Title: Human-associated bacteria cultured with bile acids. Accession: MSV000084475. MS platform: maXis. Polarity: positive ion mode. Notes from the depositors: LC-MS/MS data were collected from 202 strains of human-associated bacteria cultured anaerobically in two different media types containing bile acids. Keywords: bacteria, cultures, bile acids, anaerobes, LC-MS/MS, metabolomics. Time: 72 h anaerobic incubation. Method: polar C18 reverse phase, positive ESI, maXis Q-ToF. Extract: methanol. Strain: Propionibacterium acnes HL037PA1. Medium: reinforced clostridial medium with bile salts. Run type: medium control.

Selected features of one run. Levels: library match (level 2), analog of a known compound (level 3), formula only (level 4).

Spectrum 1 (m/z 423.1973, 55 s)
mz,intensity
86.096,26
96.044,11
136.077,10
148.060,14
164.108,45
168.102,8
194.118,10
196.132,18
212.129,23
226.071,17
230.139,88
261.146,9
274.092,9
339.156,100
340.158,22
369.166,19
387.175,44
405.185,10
Likely formula C17H30N2O10 ([M+H]+, ion C17H31N2O10+). Likely class: Carboxylic acids and derivatives.
Fragment ions: 405.185: C17H29N2O9+ (H2O lost); 387.175: C17H27N2O8+ (2 H2O lost); 369.166: C17H25N2O7+ (3 H2O lost); 339.156: C16H23N2O6+ (CH8O4 lost); 274.092: C11H16NO7+; 261.146: C11H21N2O5+; 230.139: C11H20NO4+; 226.071: C10H12NO5+; 212.129: C11H18NO3+; 196.132: C11H18NO2+; 194.118: C11H16NO2+; 168.102: C9H14NO2+; 164.108: C10H14NO+; 148.060: C5H10NO4+; 96.044: C5H6NO+; 86.096: C5H12N+
Chance of each structure for C17H30N2O10 [M+H]+: N-Fructosyl isoleucylglutamate, CCC(C)C(NCC1(O)OCC(O)C(O)C1O)C(=O)NC(CCC(=O)O)C(=O)O: 0.14; CC(C)CC(NCC(=O)C(O)C(O)C(O)CO)C(=O)NC(CCC(=O)O)C(=O)O (in silico): 0.10; none of these: 0.76

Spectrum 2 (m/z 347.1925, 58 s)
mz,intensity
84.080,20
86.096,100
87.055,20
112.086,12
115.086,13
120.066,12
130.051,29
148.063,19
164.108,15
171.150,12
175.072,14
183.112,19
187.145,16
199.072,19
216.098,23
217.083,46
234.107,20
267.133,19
Likely formula C14H26N4O6 ([M+H]+, ion C14H27N4O6+). Likely class: Polypeptides.
Fragment ions: 267.133: C13H19N2O4+ (CH8N2O2 lost); 234.107: C8H16N3O5+; 217.083: C8H13N2O5+; 216.098: C8H14N3O4+; 199.072: C8H11N2O4+; 187.145: C9H19N2O2+; 183.112: C9H15N2O2+; 175.072: C6H11N2O4+; 164.108: C10H14NO+; 148.063: C8H8N2O+•; 130.051: C5H8NO3+; 120.066: C4H10NO3+; 115.086: C5H11N2O+; 112.086: C5H10N3+; 87.055: C3H7N2O+; 86.096: C5H12N+; 84.080: C5H10N+
Chance of each structure for C14H26N4O6 [M+H]+: Ile-Asn-Thr, CCC(C)C(N)C(=O)NC(CC(N)=O)C(=O)NC(C(=O)O)C(C)O: 0.11; Leu-Asn-Thr, CC(C)CC(N)C(=O)NC(CC(N)=O)C(=O)NC(C(=O)O)C(C)O: 0.09; none of these: 0.80

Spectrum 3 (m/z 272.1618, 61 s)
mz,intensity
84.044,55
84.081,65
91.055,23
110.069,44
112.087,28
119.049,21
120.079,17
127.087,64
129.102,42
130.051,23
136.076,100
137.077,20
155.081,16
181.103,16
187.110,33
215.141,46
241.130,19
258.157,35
Ion formula C12H22N3O4+; adduct and structure open.
Fragment ions: 187.110: C11H13N3+•; 155.081: C7H11N2O2+; 136.076: C8H10NO+; 130.051: C5H8NO3+; 129.102: C6H13N2O+; 127.087: C6H11N2O+; 119.049: C8H7O+; 112.087: C5H10N3+; 91.055: C7H7+; 84.081: C5H10N+; 84.044: C4H6NO+
Chance of each structure for C12H21N3O4 [M+H]+: Gly-Pro-Val, CC(C)C(NC(=O)C1CCCN1C(=O)CN)C(=O)O: 0.22; none of these: 0.78

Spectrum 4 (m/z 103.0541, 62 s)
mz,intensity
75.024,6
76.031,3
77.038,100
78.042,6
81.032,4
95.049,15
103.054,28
Ion formula C8H7+; adduct and structure open.
Fragment ions: 103.054: C8H7+ precursor; 77.038: C6H5+ (C2H2 lost)

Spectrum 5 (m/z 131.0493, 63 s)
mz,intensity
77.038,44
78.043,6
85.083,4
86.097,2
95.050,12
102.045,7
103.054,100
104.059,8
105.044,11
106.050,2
Ion formula C9H7O+; adduct and structure open.
Fragment ions: 103.054: C8H7+ (CO lost); 77.038: C6H5+ (C3H2O lost)

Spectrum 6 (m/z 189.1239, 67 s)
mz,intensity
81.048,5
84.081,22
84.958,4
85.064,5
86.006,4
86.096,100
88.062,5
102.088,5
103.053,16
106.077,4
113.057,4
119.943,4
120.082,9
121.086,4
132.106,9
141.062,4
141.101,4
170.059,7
Likely formula C8H16N2O3 ([M+H]+, ion C8H17N2O3+). Likely class: Carboxylic acids and derivatives.
Fragment ions: 121.086: C5H13O3+ (C3H4N2 lost); 86.096: C5H12N+; 85.064: C5H9O+; 84.081: C5H10N+
Chance of each structure for C8H16N2O3 [M+H]+: Gly-Leu, CC(C)CC(NC(=O)CN)C(=O)O: 0.08; Gly-Ile, CCC(C)C(NC(=O)CN)C(=O)O: 0.06; H-Gly-NLE-OH, CCCCC(NC(=O)CN)C(=O)O: 0.04; none of these: 0.82

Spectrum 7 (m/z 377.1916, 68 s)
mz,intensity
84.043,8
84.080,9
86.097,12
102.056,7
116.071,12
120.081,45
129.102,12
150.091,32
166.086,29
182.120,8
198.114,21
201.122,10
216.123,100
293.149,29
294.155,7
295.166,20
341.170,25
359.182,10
Likely formula C16H28N2O8 ([M+H]+, ion C16H29N2O8+). Likely class: Carboxylic acids and derivatives.
Fragment ions: 359.182: C16H27N2O7+ (H2O lost); 341.170: C16H25N2O6+ (2 H2O lost); 295.166: C15H23N2O4+ (CH6O4 lost); 293.149: C15H21N2O4+ (CH8O4 lost); 216.123: C10H18NO4+; 198.114: C10H16NO3+; 166.086: C9H12NO2+; 150.091: C9H12NO+; 129.102: C6H13N2O+; 120.081: C8H10N+; 116.071: C5H10NO2+; 86.097: C5H12N+

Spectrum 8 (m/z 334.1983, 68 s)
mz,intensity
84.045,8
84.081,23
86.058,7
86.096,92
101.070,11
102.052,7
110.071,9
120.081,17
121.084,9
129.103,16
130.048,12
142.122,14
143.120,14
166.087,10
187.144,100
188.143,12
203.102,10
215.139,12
Likely formula C14H27N3O6 ([M+H]+, ion C14H28N3O6+).
Fragment ions: 215.139: C10H19N2O3+; 203.102: C8H15N2O4+; 188.143: C13H18N+; 187.144: C9H19N2O2+; 166.087: C9H12NO2+; 142.122: C8H16NO+; 129.103: C6H13N2O+; 120.081: C8H10N+; 110.071: C5H8N3+; 101.070: C4H9N2O+; 86.096: C5H12N+; 84.081: C5H10N+
Chance of each structure for C14H27N3O6 [M+H]+: Leu-Thr-Thr, CC(C)CC(N)C(=O)NC(C(=O)NC(C(=O)O)C(C)O)C(C)O: 0.15; Ile-Thr-Thr, CCC(C)C(N)C(=O)NC(C(=O)NC(C(=O)O)C(C)O)C(C)O: 0.09; none of these: 0.76

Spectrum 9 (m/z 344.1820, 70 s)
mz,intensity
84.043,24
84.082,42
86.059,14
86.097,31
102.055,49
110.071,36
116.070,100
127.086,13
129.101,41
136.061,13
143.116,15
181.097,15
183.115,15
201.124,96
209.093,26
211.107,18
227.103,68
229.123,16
Likely formula C15H25N3O6 ([M+H]+, ion C15H26N3O6+). Likely class: Carboxylic acids and derivatives.
Fragment ions: 227.103: C10H15N2O4+; 211.107: C10H15N2O3+; 209.093: C10H13N2O3+; 201.124: C9H17N2O3+; 181.097: C9H13N2O2+; 136.061: C4H10NO4+; 129.101: C6H13N2O+; 127.086: C6H11N2O+; 116.070: C5H10NO2+; 110.071: C5H8N3+; 102.055: C4H8NO2+; 86.097: C5H12N+; 86.059: C4H8NO+; 84.082: C5H10N+; 84.043: C4H6NO+
Chance of each structure for C15H25N3O6 [M+H]+: Glu-Val-Pro, CC(C)C(NC(=O)C(N)CCC(=O)O)C(=O)N1CCCC1C(=O)O: 0.47; Val-Glu-Pro, CC(C)C(N)C(=O)NC(CCC(=O)O)C(=O)N1CCCC1C(=O)O: 0.03; none of these: 0.50

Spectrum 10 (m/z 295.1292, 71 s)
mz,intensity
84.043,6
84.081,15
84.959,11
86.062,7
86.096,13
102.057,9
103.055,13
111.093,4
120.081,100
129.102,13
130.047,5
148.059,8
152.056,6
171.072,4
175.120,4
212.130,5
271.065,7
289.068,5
Likely formula C14H18N2O5 ([M+H]+, ion C14H19N2O5+). Likely class: Carboxylic acids and derivatives.
Fragment ions: 129.102: C6H13N2O+; 120.081: C8H10N+; 111.093: C6H11N2+; 103.055: C8H7+; 86.096: C5H12N+; 84.081: C5H10N+

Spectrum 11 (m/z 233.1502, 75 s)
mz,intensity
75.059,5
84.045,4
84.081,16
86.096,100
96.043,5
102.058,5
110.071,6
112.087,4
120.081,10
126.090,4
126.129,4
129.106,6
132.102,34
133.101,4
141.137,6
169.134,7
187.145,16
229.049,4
Likely formula C10H20N2O4 ([M+H]+, ion C10H21N2O4+). Likely class: Carboxylic acids and derivatives.
Fragment ions: 187.145: C9H19N2O2+ (CH2O2 lost); 169.134: C9H17N2O+ (CH2O2 + H2O lost); 132.102: C6H14NO2+; 120.081: C8H10N+; 86.096: C5H12N+; 84.081: C5H10N+; 84.045: C4H6NO+
Chance of each structure for C10H20N2O4 [M+H]+: Threonylleucine, CC(C)CC(NC(=O)C(N)C(C)O)C(=O)O: 0.06; Thr-Ile, CCC(C)C(NC(=O)C(N)C(C)O)C(=O)O: 0.04; none of these: 0.90

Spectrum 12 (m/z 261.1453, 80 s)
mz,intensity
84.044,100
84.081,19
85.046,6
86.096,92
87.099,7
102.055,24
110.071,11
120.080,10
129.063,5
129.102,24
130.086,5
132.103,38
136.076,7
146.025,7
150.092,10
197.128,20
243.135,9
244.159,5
Likely formula C11H20N2O5 ([M+H]+, ion C11H21N2O5+). Likely class: Carboxylic acids and derivatives.
Fragment ions: 243.135: C11H19N2O4+ (H2O lost); 197.128: C10H17N2O2+ (CH2O2 + H2O lost); 150.092: C9H12NO+; 136.076: C8H10NO+; 132.103: C6H14NO2+; 130.086: C6H12NO2+; 129.102: C6H13N2O+; 102.055: C4H8NO2+; 86.096: C5H12N+; 84.081: C5H10N+; 84.044: C4H6NO+
Chance of each structure for C11H20N2O5 [M+H]+: Glu-Leu, CC(C)CC(NC(=O)C(N)CCC(=O)O)C(=O)O: 0.50; glutamylisoleucine, CCC(C)C(NC(=O)C(N)CCC(=O)O)C(=O)O: 0.04; none of these: 0.46

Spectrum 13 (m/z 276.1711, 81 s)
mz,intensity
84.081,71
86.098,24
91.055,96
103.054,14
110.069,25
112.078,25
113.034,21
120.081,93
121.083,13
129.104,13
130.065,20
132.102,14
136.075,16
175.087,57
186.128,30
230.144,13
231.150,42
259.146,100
Ion formula C15H22N3O2+; adduct and structure open. Likely class: Carboxylic acids and derivatives.
Fragment ions: 259.146: C15H19N2O2+ (NH3 lost); 231.150: C14H19N2O+ (CH3NO lost); 186.128: C13H16N+ (C2H6N2O2 lost); 175.087: C10H11N2O+; 136.075: C8H10NO+; 132.102: C6H14NO2+; 130.065: C9H8N+; 120.081: C8H10N+; 113.034: C4H5N2O2+; 103.054: C8H7+; 91.055: C7H7+; 84.081: C5H10N+
Chance of each structure for C15H21N3O2 [M+H]+: 3-(4-aminobutyl)-6-benzylpiperazine-2,5-dione, NCCCCC1NC(=O)C(Cc2ccccc2)NC1=O: 0.41; none of these: 0.59

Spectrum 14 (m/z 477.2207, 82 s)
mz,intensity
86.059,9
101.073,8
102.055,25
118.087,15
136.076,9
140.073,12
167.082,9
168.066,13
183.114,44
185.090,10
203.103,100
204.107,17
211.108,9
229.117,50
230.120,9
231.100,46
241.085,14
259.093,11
Likely formula C19H32N4O10 ([M+H]+, ion C19H33N4O10+). Likely class: Polypeptides.
Fragment ions: 259.093: C10H15N2O6+; 241.085: C15H13O3+; 231.100: C12H13N3O2+•; 229.117: C10H17N2O4+; 211.108: C10H15N2O3+; 203.103: C8H15N2O4+; 183.114: C9H15N2O2+; 168.066: C8H10NO3+; 167.082: C8H11N2O2+; 136.076: C8H10NO+; 118.087: C5H12NO2+; 102.055: C4H8NO2+; 86.059: C4H8NO+
Chance of each structure for C19H32N4O10 [M+H]+: CC(C)C(NC(=O)C(CCC(=O)O)NC(=O)C(CCC(=O)O)NC(=O)C(N)C(C)O)C(=O)O (in silico): 0.14; none of these: 0.86

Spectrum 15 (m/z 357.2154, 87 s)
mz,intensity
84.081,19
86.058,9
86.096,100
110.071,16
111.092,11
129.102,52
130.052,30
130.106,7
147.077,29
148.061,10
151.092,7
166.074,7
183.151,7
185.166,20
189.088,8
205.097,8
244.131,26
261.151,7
Likely formula C16H28N4O5 ([M+H]+, ion C16H29N4O5+).
Fragment ions: 189.088: C7H13N2O4+; 148.061: C5H10NO4+; 147.077: C5H11N2O3+; 130.052: C8H6N2+•; 129.102: C6H13N2O+; 111.092: C6H11N2+; 110.071: C5H8N3+; 86.096: C5H12N+; 84.081: C5H10N+
Chance of each structure for C16H28N4O5 [M+H]+: Leu-Pro-Gln, CC(C)CC(N)C(=O)N1CCCC1C(=O)NC(CCC(N)=O)C(=O)O: 0.18; Ile-Pro-Gln, CCC(C)C(N)C(=O)N1CCCC1C(=O)NC(CCC(N)=O)C(=O)O: 0.15; none of these: 0.67

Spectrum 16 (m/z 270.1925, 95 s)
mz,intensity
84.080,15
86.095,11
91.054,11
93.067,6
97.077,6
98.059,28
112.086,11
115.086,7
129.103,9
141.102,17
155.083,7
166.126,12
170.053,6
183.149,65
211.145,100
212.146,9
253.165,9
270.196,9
Likely formula C12H23N5O2 ([M+H]+, ion C12H24N5O2+). Likely class: Carboxylic acids and derivatives.
Fragment ions: 253.165: C12H21N4O2+ (NH3 lost); 211.145: C11H19N2O2+ (CH5N3 lost); 183.149: C10H19N2O+ (C2H5N3O lost); 141.102: C7H13N2O+; 129.103: C6H13N2O+; 115.086: C5H11N2O+; 112.086: C5H10N3+; 98.059: C5H8NO+; 91.054: C7H7+; 84.080: C5H10N+
Chance of each structure for C12H23N5O2 [M+H]+: cyclo(L-Leu-Arg), CC(C)CC1NC(=O)C(CCCNC(=N)N)NC1=O: 0.39; CCC(C)C1NC(=O)C(CCCNC(=N)N)NC1=O (in silico): 0.06; none of these: 0.55

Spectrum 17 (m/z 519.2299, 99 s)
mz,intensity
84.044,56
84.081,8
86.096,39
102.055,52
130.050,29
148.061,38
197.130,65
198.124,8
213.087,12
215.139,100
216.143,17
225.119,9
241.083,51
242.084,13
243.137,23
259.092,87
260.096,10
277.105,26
Likely formula C21H34N4O11 ([M+H]+, ion C21H35N4O11+). Likely class: Polypeptides.
Fragment ions: 277.105: C10H17N2O7+; 259.092: C10H15N2O6+; 241.083: C10H13N2O5+; 225.119: C6H17N4O5+; 215.139: C10H19N2O3+; 213.087: C9H13N2O4+; 198.124: C9H16N3O2+; 148.061: C5H10NO4+; 130.050: C5H8NO3+; 102.055: C4H8NO2+; 86.096: C5H12N+; 84.081: C5H10N+; 84.044: C4H6NO+
Chance of each structure for C21H34N4O11 [M+H]+: CC(C)CC(NC(=O)C(N)CCC(=O)O)C(=O)NC(CCC(=O)O)C(=O)NC(CCC(=O)O)C(=O)O (in silico): 0.15; none of these: 0.85

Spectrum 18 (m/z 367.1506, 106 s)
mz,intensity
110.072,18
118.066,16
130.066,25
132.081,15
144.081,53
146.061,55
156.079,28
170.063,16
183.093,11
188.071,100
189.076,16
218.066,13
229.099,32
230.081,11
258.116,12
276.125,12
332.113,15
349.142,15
C17H22N2O7, [M+H]+: 1-beta-D-Glucopyranosyl-L-tryptophan or an isomer (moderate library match). NC(Cc1cn(C2OC(CO)C(O)C(O)C2O)c2ccccc12)C(=O)O. (Nucleosides, nucleotides, and analogues > Nucleoside and nucleotide analogues).
Fragment ions: 332.113: C17H18NO6+ (H2O + NH3 lost); 230.081: C13H12NO3+; 218.066: C8H12NO6+; 188.071: C11H10NO2+; 146.061: C9H8NO+; 144.081: C10H10N+; 132.081: C9H10N+; 130.066: C9H8N+; 118.066: C8H8N+

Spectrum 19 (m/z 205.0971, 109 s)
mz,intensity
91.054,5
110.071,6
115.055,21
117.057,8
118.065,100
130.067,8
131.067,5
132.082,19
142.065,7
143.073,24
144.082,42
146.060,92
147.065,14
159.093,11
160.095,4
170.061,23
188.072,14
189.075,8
Putatively Tryptophan (C11H12N2O2, [M+H]+): NC(Cc1c[nH]c2ccccc12)C(=O)O. Compound class: Organoheterocyclic compounds / Indoles and derivatives.
Fragment ions: 170.061: C11H8NO+ (H2O + NH3 lost); 146.060: C9H8NO+ (C2H5NO lost); 144.082: C10H10N+ (CH3NO2 lost); 143.073: C10H9N+•; 142.065: C10H8N+ (CH5NO2 lost); 132.082: C9H10N+ (piece *Cc1c[nH]c2ccccc12); 118.065: C8H8N+ (piece *c1c[nH]c2ccccc12); 115.055: C9H7+ (C2H6N2O2 lost); 91.054: C7H7+

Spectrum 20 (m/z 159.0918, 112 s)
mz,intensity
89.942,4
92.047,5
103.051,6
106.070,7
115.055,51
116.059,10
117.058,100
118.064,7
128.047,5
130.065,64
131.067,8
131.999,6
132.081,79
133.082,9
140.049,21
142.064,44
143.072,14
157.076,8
Likely formula C10H10N2 ([M+H]+, ion C10H11N2+). Likely class: Indoles and derivatives.
Fragment ions: 143.072: C10H9N+•; 132.081: C9H10N+ (HCN lost); 130.065: C9H8N+ (CH3N lost); 117.058: C8H7N+•; 115.055: C9H7+ (CH4N2 lost)
Chance of each structure for C10H10N2 [M+H]+: 1,2,3,4-tetrahydropyrrolo[2,3-b]indole, c1ccc2c3c([nH]c2c1)NCC3: 0.39; 3-(aziridin-2-yl)-1H-indole, c1ccc2c(C3CN3)c[nH]c2c1: 0.10; 2-(1H-indol-3-yl)ethanimine, N=CCc1c[nH]c2ccccc12: 0.06; none of these: 0.45

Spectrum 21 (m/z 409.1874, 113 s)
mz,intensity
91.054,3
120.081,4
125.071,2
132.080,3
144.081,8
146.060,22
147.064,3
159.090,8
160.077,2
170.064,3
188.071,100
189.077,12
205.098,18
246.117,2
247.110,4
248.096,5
Ion formula C22H25N4O4+; adduct and structure open. Likely class: Indoles and derivatives.
Fragment ions: 188.071: C11H10NO2+; 146.060: C9H8NO+; 144.081: C10H10N+
Chance of each structure for C11H12N2O2 [2M+H]+: Tryptophan, NC(Cc1c[nH]c2ccccc12)C(=O)O: 0.30; none of these: 0.70

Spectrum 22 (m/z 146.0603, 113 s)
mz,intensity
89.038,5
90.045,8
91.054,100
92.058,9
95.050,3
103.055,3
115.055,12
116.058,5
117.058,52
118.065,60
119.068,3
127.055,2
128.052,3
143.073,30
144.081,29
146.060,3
Ion formula C9H8NO+; adduct and structure open. Likely class: Indoles and derivatives.
Fragment ions: 146.060: C9H8NO+ precursor; 118.065: C8H8N+ (CO lost); 117.058: C8H7N+•; 91.054: C7H7+ (C2HNO lost); 89.038: C7H5+ (C2H3NO lost)

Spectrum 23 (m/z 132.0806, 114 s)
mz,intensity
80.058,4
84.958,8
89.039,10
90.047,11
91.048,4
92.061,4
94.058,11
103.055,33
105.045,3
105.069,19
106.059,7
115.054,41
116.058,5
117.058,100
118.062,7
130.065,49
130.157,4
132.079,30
Ion formula C9H10N+; adduct and structure open. May be an in-source fragment.
Fragment ions: 132.079: C9H10N+ precursor; 117.058: C8H7N+•; 115.054: C9H7+ (NH3 lost); 105.069: C8H9+ (HCN lost); 103.055: C8H7+ (CH3N lost); 90.047: C7H6+•; 89.039: C7H5+ (C2H5N lost)

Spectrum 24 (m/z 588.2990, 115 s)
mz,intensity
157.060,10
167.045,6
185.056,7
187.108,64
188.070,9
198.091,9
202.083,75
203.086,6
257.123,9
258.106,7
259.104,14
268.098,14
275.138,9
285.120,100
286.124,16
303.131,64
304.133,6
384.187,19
Likely formula C24H41N7O10 ([M+H]+, ion C24H42N7O10+). Likely class: Carboxylic acids and derivatives.
Fragment ions: 268.098: C16H14NO3+; 259.104: C9H15N4O5+; 198.091: C13H12NO+; 188.070: C11H10NO2+; 187.108: C8H15N2O3+; 167.045: C7H7N2O3+

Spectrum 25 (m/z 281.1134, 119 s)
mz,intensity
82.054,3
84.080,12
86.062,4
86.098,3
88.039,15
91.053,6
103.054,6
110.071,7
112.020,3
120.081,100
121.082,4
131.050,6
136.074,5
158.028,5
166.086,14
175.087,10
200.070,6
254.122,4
Formula C13H16N2O5, ion [M+H]+. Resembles Asp-Phe (NC(CC(=O)O)C(=O)NC(Cc1ccccc1)C(=O)O) but not peak for peak; possibly an isomer. Compound class: Organic acids and derivatives / Carboxylic acids and derivatives.
Fragment ions: 200.070: C12H10NO2+ (CH7NO3 lost); 175.087: C10H11N2O+; 166.086: C9H12NO2+; 131.050: C9H7O+; 120.081: C8H10N+; 103.054: C8H7+; 88.039: C3H6NO2+

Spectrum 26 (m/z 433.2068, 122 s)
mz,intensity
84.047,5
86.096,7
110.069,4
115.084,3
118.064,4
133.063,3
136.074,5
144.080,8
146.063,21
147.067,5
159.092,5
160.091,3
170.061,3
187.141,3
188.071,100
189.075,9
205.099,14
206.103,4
Likely formula C21H28N4O6 ([M+H]+, ion C21H29N4O6+).
Fragment ions: 188.071: C11H10NO2+; 159.092: C10H11N2+; 144.080: C10H10N+; 86.096: C5H12N+

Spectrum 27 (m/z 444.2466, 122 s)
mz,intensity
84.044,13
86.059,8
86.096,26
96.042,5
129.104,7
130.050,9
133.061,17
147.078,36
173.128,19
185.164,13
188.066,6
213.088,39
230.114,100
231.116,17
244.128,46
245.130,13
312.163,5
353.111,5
Likely formula C19H33N5O7 ([M+H]+, ion C19H34N5O7+).
Fragment ions: 244.128: C10H18N3O4+; 230.114: C9H16N3O4+; 213.088: C9H13N2O4+; 188.066: C6H10N3O4+; 185.164: C10H21N2O+; 173.128: C8H17N2O2+; 133.061: C4H9N2O3+; 130.050: C5H8NO3+; 86.096: C5H12N+; 86.059: C4H8NO+; 84.044: C4H6NO+

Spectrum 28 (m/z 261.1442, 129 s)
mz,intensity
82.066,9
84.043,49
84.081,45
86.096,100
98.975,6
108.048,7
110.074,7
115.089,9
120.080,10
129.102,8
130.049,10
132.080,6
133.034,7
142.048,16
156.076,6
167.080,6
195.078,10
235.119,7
Likely formula C11H20N2O5 ([M+H]+, ion C11H21N2O5+). Likely class: Carboxylic acids and derivatives.
Fragment ions: 132.080: C9H10N+; 130.049: C5H8NO3+; 129.102: C6H13N2O+; 120.080: C8H10N+; 86.096: C5H12N+; 84.081: C5H10N+; 84.043: C4H6NO+; 82.066: C5H8N+
Chance of each structure for C11H20N2O5 [M+H]+: gamma-Glutamylleucine, CC(C)CC(NC(=O)CCC(N)C(=O)O)C(=O)O: 0.23; gamma-Glu-Ile, CCC(C)C(NC(=O)CCC(N)C(=O)O)C(=O)O: 0.16; Glu-Leu, CC(C)CC(NC(=O)C(N)CCC(=O)O)C(=O)O: 0.04; none of these: 0.57

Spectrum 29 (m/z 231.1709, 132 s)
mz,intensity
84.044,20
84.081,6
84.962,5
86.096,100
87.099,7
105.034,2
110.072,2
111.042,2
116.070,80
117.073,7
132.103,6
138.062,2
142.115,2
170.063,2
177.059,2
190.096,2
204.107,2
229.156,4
Likely formula C11H22N2O3 ([M+H]+, ion C11H23N2O3+). Likely class: Carboxylic acids and derivatives.
Fragment ions: 116.070: C5H10NO2+; 86.096: C5H12N+; 84.081: C5H10N+; 84.044: C4H6NO+
